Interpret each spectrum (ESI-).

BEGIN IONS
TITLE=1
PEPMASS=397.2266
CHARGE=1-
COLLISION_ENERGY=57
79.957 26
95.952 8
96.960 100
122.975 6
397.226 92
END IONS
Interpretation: The ion is C18H37O7S-. Class: Organic sulfuric acids and derivatives. Elutes at 71 s.
Peak assignments: 96.960: HO4S- | 122.975: C2H3O4S- | 397.226: C18H37O7S- precursor

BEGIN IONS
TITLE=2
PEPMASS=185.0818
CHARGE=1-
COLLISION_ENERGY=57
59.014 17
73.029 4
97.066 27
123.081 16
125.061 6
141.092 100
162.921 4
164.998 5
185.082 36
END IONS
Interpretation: C9H13O4-; most likely C9H14O4 as [M-H]-. No structure assigned. Elutes at 72 s.
Peak assignments: 59.014: C2H3O2- | 73.029: C3H5O2- | 97.066: C6H9O- | 123.081: C8H11O- | 125.061: C7H9O2- | 141.092: C8H13O2- | 185.082: C9H13O4- precursor
Structure candidates for C9H14O4 [M-H]-, most likely first: 1,1-Cyclopentanediacetic acid, O=C(O)CC1(CC(=O)O)CCCC1: 0.08 | Gabapentin Related Compound E, O=C(O)CC1(C(=O)O)CCCCC1: 0.05 | 3-(Carboxymethyl)-2,2-dimethylcyclobutanecarboxylic acid, CC1(C)C(CC(=O)O)CC1C(=O)O: 0.03 | something else: 0.84

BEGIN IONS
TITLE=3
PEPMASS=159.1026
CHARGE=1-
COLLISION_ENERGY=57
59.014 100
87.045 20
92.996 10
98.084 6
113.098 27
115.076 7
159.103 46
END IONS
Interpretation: The ion is C8H15O3-. Elutes at 72 s.
Peak assignments: 59.014: C2H3O2- | 87.045: C4H7O2- | 113.098: C7H13O- | 115.076: C6H11O2- | 159.103: C8H15O3- precursor

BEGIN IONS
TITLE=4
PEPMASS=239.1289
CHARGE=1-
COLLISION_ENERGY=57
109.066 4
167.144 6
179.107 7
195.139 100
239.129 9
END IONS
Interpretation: C13H19O4-; most likely C13H20O4 as [M-H]-. No structure assigned. Elutes at 72 s.
Peak assignments: 109.066: C7H9O- | 167.144: C11H19O- | 179.107: C11H15O2- | 195.139: C12H19O2- | 239.129: C13H19O4- precursor
Structure candidates for C13H20O4 [M-H]-, most likely first: CC(C)CC(=O)C1=C(O)C(CC(C)C)OC1=O: 0.08 | 2-heptyl-4-methylidene-5-oxooxolane-3-carboxylic acid, C=C1C(=O)OC(CCCCCCC)C1C(=O)O: 0.03 | something else: 0.89

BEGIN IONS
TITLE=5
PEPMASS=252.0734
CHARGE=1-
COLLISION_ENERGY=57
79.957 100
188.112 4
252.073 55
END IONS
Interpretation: C9H18NO3S2-; most likely C9H19NO3S2 as [M-H]-. No structure assigned. Elutes at 73 s.
Peak assignments: 188.112: C9H18NOS- | 252.073: C9H18NO3S2- precursor

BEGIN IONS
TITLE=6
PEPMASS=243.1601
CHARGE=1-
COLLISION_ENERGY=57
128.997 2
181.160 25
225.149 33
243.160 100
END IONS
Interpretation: C13H23O4-; most likely C13H24O4 as [M-H]-. No structure assigned. Elutes at 74 s.
Peak assignments: 181.160: C12H21O- | 225.149: C13H21O3- | 243.160: C13H23O4- precursor

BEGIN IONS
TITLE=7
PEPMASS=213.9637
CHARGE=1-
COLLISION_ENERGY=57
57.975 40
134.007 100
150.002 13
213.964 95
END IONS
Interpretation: C7H4NO3S2-; most likely C7H5NO3S2 as [M-H]-. No structure assigned. Class: Benzothiazoles. Elutes at 76 s.
Peak assignments: 57.975: CNS- | 134.007: C7H4NS- | 150.002: C7H4NOS- | 213.964: C7H4NO3S2- precursor
Structure candidates for C7H5NO3S2 [M-H]-, most likely first: 2-Benzothiazolesulfonic acid, O=S(=O)(O)c1nc2ccccc2s1: 0.50 | something else: 0.50

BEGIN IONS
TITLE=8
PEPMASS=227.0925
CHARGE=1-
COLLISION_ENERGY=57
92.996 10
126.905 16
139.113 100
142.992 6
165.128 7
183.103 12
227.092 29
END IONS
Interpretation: C11H15O5-; most likely C11H16O5 as [M-H]-. No structure assigned. Elutes at 77 s.
Peak assignments: 139.113: C9H15O- | 183.103: C10H15O3- | 227.092: C11H15O5- precursor

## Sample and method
Organism: Homo sapiens
MS platform: Thermo Q Exactive HF hybrid Orbitrap
Strain: A549
Treatment: mock infection (DMEM only)
Time: 4 days
Material: A549 cells
Sample metadata: genotype: Human
Data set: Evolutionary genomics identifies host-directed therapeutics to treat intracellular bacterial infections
